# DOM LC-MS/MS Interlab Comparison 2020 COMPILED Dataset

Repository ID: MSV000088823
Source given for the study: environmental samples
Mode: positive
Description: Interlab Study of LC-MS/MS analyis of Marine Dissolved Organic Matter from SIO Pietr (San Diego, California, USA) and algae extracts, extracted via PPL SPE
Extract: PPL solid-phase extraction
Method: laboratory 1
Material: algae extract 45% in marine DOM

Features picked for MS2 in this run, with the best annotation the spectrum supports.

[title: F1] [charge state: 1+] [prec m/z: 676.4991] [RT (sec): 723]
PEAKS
81.0700 -> I=6 = C6H9+
83.0857 -> I=4 = C6H11+
95.0858 -> I=7 = C7H11+
97.1011 -> I=5 = C7H13+
109.1014 -> I=4
216.1962 -> I=14 = C12H26NO2+
254.2852 -> I=4
266.2847 -> I=21 = C18H36N+
284.2949 -> I=25 = C18H38NO+
311.2580 -> I=3
464.4480 -> I=7 = C30H58NO2+
482.4572 -> I=100 = C30H60NO3+
500.4680 -> I=24 = C30H62NO4+
-> Ion C36H70NO10+, likely [M+H]+ of C36H69NO10; structure open.
Ranked candidates for C36H69NO10 [M+H]+: CCCCCCCCCCCCCCCC(O)C(COC1OC(C(=O)O)C(O)C(O)C1O)NC(=O)C(O)CCCCCCCCCC (in silico) 19%; not listed 81%

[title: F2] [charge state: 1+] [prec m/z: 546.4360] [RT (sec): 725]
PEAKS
81.0701 -> I=19 = C6H9+
93.0699 -> I=12 = C7H9+
95.0857 -> I=23 = C7H11+
97.1012 -> I=14 = C7H13+
109.1012 -> I=11 = C8H13+
121.1012 -> I=38
139.1117 -> I=55 = C9H15O+
149.0960 -> I=11 = C10H13O+
203.1277 -> I=18 = C10H19O4+
217.1436 -> I=28 = C11H21O4+
241.1438 -> I=18 = C13H21O4+
273.1696 -> I=47 = C14H25O5+
313.2738 -> I=97 = C19H37O3+
511.3993 -> I=100 = C30H55O6+ (H2O + NH3 lost)
-> Ion formula probably C30H60NO7+.

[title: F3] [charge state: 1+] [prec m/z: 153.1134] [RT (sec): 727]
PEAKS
83.0607 -> I=3
85.0399 -> I=3
85.0763 -> I=12 = C4H9N2+ (C3H4N2 lost)
95.0604 -> I=24 = C5H7N2+ (C2H6N2 lost)
109.0764 -> I=7 = C6H9N2+ (CH4N2 lost)
110.0714 -> I=27 = C5H8N3+ (C2H5N lost)
111.0669 -> I=12 = C4H7N4+ (C3H6 lost)
111.0794 -> I=21
111.0916 -> I=29 = C6H11N2+ (CH2N2 lost)
112.0507 -> I=13
112.0870 -> I=100 = C5H10N3+ (C2H3N lost)
126.1028 -> I=3
136.0870 -> I=47 = C7H10N3+ (NH3 lost)
153.1135 -> I=68 = precursor
-> The ion is C7H13N4+.
